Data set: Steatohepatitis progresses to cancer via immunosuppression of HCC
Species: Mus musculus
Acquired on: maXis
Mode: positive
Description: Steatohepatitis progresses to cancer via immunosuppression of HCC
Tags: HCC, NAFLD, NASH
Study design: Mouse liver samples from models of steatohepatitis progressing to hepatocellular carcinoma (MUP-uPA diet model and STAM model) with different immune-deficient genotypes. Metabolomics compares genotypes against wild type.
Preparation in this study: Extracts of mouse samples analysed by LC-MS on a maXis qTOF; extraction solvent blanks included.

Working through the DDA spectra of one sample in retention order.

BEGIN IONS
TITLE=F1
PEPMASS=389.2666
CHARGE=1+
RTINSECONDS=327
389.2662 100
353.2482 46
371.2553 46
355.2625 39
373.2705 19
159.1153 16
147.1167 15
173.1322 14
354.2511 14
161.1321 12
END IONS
Peaks explained: 371.2553 C24H35O3+, 353.2482 C24H33O2+, 159.1153 C12H15+. The ion is C24H37O4+.

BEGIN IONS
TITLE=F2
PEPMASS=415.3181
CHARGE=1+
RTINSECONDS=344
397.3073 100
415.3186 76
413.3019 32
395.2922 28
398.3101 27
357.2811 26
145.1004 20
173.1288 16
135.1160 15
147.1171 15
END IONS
Peaks explained: 397.3073 C27H41O2+, 357.2811 C24H37O2+, 145.1004 C11H13+. The ion is C27H43O3+.

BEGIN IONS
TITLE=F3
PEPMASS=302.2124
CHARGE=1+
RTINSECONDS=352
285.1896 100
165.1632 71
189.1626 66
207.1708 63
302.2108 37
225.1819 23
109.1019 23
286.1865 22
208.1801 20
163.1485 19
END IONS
The ion is C16H32NO2S+.

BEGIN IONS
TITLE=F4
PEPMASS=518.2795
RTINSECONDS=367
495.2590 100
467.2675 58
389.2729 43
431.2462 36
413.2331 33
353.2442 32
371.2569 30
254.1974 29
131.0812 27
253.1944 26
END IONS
No confident match or formula.

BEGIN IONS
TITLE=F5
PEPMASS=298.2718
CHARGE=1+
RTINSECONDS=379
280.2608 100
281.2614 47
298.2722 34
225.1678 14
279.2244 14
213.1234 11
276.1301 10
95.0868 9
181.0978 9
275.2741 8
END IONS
Fragments: 280.2608 C18H34NO+, 95.0868 C7H11+. The ion is C18H36NO2+.

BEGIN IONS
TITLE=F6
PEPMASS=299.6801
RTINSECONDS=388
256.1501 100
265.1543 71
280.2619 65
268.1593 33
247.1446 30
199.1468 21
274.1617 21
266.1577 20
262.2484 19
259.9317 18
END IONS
Not annotated.

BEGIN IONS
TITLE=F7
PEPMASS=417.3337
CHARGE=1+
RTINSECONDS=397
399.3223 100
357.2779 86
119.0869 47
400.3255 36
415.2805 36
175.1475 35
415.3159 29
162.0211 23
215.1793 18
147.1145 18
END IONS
Assigned ions: 399.3223 C27H43O2+, 357.2779 C24H37O2+, 215.1793 C16H23+, 175.1475 C13H19+. The ion is C27H45O3+.
Ranked candidates for C27H44O3 [M+H]+: Calcitriol, C=C1C(=CC=C2CCCC3(C)C2CCC3C(C)CCCC(C)(C)O)CC(O)CC1O: 0.20; Secalciferol, C=C1CCC(O)CC1=CC=C1CCCC2(C)C1CCC2C(C)CCC(O)C(C)(C)O: 0.09; Tacalcitol, C=C1C(=CC=C2CCCC3(C)C2CCC3C(C)CCC(O)C(C)C)CC(O)CC1O: 0.05; not listed: 0.66

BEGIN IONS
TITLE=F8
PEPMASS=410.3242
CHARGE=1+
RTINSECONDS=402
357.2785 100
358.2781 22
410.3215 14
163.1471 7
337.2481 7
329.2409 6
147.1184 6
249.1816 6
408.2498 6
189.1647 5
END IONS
Main product ions: 357.2785 C24H37O2+, 163.1471 C12H19+. The ion is C24H44NO4+. Class: Steroids and steroid derivatives.

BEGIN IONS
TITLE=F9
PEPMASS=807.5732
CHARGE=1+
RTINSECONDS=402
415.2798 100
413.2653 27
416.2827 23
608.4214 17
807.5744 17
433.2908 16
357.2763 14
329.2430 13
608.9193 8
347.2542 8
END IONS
The ion is C48H80NaO8+. Class: Steroids and steroid derivatives.

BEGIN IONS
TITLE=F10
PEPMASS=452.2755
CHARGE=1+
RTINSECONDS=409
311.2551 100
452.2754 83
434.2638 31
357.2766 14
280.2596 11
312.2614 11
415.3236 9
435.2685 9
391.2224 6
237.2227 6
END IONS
Peaks explained: 434.2638 C21H41NO6P+, 391.2224 C19H36O6P+, 311.2551 C19H35O3+. The ion is C21H43NO7P+. Class: Glycerophospholipids.

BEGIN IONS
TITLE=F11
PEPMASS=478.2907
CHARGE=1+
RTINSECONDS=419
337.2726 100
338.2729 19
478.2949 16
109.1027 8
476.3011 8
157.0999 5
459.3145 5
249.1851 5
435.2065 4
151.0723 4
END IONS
lysophosphatidylethanolamine; LPE 18:2; C23H44NO7P; [M+H]+.

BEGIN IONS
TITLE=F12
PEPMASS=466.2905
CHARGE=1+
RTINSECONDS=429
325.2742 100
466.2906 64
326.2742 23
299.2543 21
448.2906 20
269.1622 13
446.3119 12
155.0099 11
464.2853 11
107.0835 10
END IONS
Fragments: 325.2742 C20H37O3+, 299.2543 C18H35O3+, 155.0099 C3H8O5P+. [M+H]+ of LPE 17:1, C22H44NO7P (rule-based lipid annotation). Double-bond position and branching are not determined.

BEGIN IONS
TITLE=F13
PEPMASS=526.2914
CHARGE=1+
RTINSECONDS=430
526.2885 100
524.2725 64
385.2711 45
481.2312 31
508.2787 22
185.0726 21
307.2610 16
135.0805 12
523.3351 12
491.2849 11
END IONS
Fragments: 508.2787 C27H43NO6P+, 481.2312 C25H38O7P+, 307.2610 C20H35O2+, 135.0805 C9H11O+. Level 3: LPE 22:6 | C27H44NO7P | [M+H]+.

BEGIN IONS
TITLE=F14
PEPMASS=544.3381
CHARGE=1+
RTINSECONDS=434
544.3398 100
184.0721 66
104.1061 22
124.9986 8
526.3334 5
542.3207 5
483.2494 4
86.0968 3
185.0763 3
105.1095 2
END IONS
[M+H]+ of LPC 20:4, C28H50NO7P (rule-based lipid annotation). Double-bond position and branching are not determined.

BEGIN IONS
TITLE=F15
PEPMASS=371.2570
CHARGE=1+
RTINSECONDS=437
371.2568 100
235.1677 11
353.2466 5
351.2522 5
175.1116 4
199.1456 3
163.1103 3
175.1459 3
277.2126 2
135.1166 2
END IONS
Peaks explained: 353.2466 C24H33O2+, 235.1677 C15H23O2+, 175.1116 C12H15O+. Likely formula C24H34O3 ([M+H]+, ion C24H35O3+). Class: Steroids and steroid derivatives.
Ranked candidates for C24H34O3 [M+H]+: 3-oxochola-4,6-dien-24-oate, CC(CCC(=O)O)C1CCC2C3C=CC4=CC(=O)CCC4(C)C3CCC12C: 0.30; CC(CCC(=O)O)C1CCC2C3C=CC4=CCCC(=O)C4(C)C3CCC12C: 0.11; CC(CC(=O)O)C1CCC2C3C=CC4=CC(=O)CC(C)C4(C)C3CCC12C: 0.04; not listed: 0.55

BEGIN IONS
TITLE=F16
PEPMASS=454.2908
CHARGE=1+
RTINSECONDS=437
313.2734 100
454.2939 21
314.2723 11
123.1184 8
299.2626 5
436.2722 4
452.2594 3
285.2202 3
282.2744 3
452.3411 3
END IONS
Lipid: LPE 16:0 (C21H44NO7P, [M+H]+).

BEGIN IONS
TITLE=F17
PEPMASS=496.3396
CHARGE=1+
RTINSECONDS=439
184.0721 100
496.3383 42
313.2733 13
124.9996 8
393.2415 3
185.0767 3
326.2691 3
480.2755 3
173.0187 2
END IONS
Assigned ions: 313.2733 C19H37O3+, 184.0721 C5H15NO4P+, 124.9996 C2H6O4P+. The ion is C24H51NO7P+.

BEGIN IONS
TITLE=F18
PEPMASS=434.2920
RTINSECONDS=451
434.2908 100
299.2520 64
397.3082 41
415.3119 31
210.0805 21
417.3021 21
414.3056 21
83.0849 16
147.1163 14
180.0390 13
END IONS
No annotation.

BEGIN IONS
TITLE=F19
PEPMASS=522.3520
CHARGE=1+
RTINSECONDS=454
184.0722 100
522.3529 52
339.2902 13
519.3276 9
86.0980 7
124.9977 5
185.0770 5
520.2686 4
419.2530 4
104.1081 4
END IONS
Fragments: 339.2902 C21H39O3+, 184.0722 C5H15NO4P+. [M+H]+ of LPC 18:1, C26H52NO7P (rule-based lipid annotation). The chain is known only by its carbons and double bonds.

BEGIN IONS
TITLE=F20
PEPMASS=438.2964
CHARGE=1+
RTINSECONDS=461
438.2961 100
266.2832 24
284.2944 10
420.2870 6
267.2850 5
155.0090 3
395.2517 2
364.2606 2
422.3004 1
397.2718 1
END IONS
Fragments: 420.2870 C21H43NO5P+, 284.2944 C18H38NO+, 266.2832 C18H36N+. Tentative: LPE O-16:1 (C21H44NO6P, [M+H]+).

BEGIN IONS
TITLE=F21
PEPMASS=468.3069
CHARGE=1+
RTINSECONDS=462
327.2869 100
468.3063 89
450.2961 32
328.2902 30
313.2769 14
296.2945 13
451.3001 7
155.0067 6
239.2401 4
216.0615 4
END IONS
Fragments: 450.2961 C22H45NO6P+, 327.2869 C20H39O3+, 296.2945 C19H38NO+. Fragments are those of a lysophosphatidylethanolamine. Mass fits LPE 17:0, C22H46NO7P, as [M+H]+.

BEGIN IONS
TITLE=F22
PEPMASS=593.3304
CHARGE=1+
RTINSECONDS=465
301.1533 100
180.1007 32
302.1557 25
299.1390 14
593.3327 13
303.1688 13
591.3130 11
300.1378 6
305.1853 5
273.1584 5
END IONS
Assigned ions: 301.1533 C17H21N2O3+, 180.1007 C10H14NO2+. Likely formula C33H44N4O6 ([M+H]+, ion C33H45N4O6+).
Ranked candidates for C33H44N4O6 [M+H]+: Urobilinogen, CCC1=C(C)C(Cc2[nH]c(Cc3[nH]c(CC4NC(=O)C(C)=C4CC)c(C)c3CCC(=O)O)c(CCC(=O)O)c2C)NC1=O: 0.45; not listed: 0.55

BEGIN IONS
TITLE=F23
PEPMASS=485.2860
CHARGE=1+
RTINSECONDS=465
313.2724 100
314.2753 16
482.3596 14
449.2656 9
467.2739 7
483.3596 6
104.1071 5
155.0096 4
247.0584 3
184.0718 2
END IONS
Losses: H4O2 (two waters) to 449.2656. [M+H]+ of C22H45O9P. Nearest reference: LPG 16:0; the fit is partial.

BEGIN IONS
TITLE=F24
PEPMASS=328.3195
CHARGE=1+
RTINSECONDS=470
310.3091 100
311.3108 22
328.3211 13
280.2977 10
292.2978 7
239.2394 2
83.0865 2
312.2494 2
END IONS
Peaks explained: 310.3091 C20H40NO+, 292.2978 C20H38N+, 280.2977 C19H38N+. Likely formula C20H41NO2 ([M+H]+, ion C20H42NO2+). Class: Organooxygen compounds.

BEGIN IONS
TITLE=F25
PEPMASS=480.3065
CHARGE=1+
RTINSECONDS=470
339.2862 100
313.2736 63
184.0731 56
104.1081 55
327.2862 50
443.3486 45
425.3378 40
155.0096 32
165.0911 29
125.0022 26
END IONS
Fragments: 339.2862 C21H39O3+, 313.2736 C19H37O3+, 184.0731 C5H15NO4P+. The ion is C23H47NO7P+.

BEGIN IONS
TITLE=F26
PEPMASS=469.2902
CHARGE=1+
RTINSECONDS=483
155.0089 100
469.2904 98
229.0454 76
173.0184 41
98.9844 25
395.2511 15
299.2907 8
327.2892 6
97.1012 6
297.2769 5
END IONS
Assigned ions: 229.0454 C6H14O7P+, 155.0089 C3H8O5P+, 98.9844 H4O4P+. Lipid LPG O-16:1 (C22H45O8P, [M+H]+); chains and positions are not fixed.

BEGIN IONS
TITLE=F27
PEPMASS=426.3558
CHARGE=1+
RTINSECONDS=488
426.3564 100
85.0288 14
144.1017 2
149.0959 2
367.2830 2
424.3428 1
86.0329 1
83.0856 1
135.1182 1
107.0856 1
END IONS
Peaks explained: 367.2830 C22H39O4+, 149.0959 C10H13O+, 144.1017 C7H14NO2+, 85.0288 C4H5O2+. [M+H]+ of CAR 18:1, C25H47NO4 (rule-based lipid annotation). The chain is known only by its carbons and double bonds.

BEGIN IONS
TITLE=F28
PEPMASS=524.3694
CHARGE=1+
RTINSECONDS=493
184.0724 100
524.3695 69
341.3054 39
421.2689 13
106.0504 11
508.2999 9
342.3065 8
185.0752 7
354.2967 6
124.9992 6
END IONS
Peaks explained: 421.2689 C21H42O6P+, 341.3054 C21H41O3+, 184.0724 C5H15NO4P+, 106.0504 C3H8NO3+. The ion is C26H55NO7P+. Class: Glycerophospholipids.

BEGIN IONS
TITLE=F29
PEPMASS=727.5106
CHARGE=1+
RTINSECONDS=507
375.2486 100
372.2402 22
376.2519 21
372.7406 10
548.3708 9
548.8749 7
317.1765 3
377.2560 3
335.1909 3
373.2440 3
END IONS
The ion is C42H72NaO8+.

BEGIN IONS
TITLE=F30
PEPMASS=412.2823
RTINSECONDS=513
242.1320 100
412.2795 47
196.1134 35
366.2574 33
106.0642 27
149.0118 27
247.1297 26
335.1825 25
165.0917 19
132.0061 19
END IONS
Not annotated.

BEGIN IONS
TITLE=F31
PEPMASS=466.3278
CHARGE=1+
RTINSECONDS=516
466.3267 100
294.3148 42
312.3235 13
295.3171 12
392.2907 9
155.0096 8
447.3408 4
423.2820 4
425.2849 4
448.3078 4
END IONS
Peaks explained: 392.2907 C20H43NO4P+, 312.3235 C20H42NO+, 294.3148 C20H40N+, 155.0096 C3H8O5P+. Likely formula C23H48NO6P ([M+H]+, ion C23H49NO6P+).
Ranked candidates for C23H48NO6P [M+H]+: CCCCCCCCC=CCCCCCCCCNCCOP(=O)(O)OCC(O)CO (in silico): 0.09; not listed: 0.91

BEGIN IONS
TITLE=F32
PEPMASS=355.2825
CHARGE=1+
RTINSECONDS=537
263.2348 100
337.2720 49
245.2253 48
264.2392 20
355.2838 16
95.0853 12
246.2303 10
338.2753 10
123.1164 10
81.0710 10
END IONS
Main product ions: 337.2720 C21H37O3+, 263.2348 C18H31O+, 245.2253 C18H29+, 95.0853 C7H11+. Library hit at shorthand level: MG 18:2 | C21H38O4 | [M+H]+. The chain is known only by its carbons and double bonds.

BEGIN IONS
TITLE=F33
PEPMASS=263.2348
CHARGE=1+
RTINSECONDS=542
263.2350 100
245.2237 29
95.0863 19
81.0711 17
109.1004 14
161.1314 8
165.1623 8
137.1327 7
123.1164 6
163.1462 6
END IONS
Peaks explained: 245.2237 C18H29+, 95.0863 C7H11+, 81.0711 C6H9+. The ion is C18H31O+. Possibly formed in the source.

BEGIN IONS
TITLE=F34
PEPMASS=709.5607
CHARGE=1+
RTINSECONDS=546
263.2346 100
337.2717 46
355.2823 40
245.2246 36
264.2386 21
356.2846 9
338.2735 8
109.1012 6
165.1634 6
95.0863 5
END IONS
Fragments: 355.2823 C21H39O4+, 337.2717 C21H37O3+, 263.2346 C18H31O+, 245.2246 C18H29+, 165.1634 C12H21+, 109.1012 C8H13+. The ion is C42H77O8+.

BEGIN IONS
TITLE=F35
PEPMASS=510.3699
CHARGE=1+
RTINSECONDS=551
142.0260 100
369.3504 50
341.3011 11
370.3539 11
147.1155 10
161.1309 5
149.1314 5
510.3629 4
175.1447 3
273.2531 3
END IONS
Fragments: 369.3504 C27H45+, 161.1309 C12H17+, 147.1155 C11H15+, 142.0260 C2H9NO4P+. C29H52NO4P, [M+H]+: CC(C)CCCC(C)C1CCC2C3CC=C4CC(OP(=O)(O)OCCN)CCC4(C)C3CCC12C or an isomer (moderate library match).

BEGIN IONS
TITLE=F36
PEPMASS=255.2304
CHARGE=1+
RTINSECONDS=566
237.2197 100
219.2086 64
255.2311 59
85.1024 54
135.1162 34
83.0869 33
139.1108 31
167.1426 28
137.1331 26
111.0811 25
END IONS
Fragment formulas: 237.2197 C16H29O+, 219.2086 C16H27+, 139.1108 C9H15O+, 135.1162 C10H15+, 85.1024 C6H13+, 83.0869 C6H11+. The ion is C16H31O2+.

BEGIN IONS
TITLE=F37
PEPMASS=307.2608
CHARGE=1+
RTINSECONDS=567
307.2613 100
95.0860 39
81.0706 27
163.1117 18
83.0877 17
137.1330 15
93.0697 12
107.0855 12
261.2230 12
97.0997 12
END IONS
Fragments: 163.1117 C11H15O+, 137.1330 C10H17+, 107.0855 C8H11+, 95.0860 C7H11+, 93.0697 C7H9+, 81.0706 C6H9+. The ion is C20H35O2+.

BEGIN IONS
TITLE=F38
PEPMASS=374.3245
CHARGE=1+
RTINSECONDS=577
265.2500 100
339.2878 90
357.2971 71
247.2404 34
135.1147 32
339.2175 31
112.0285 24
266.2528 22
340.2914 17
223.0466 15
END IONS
Peaks explained: 339.2878 C21H39O3+, 265.2500 C18H33O+. Lipid MG 18:1 (C21H40O4, [M+NH4]+); chains and positions are not fixed.
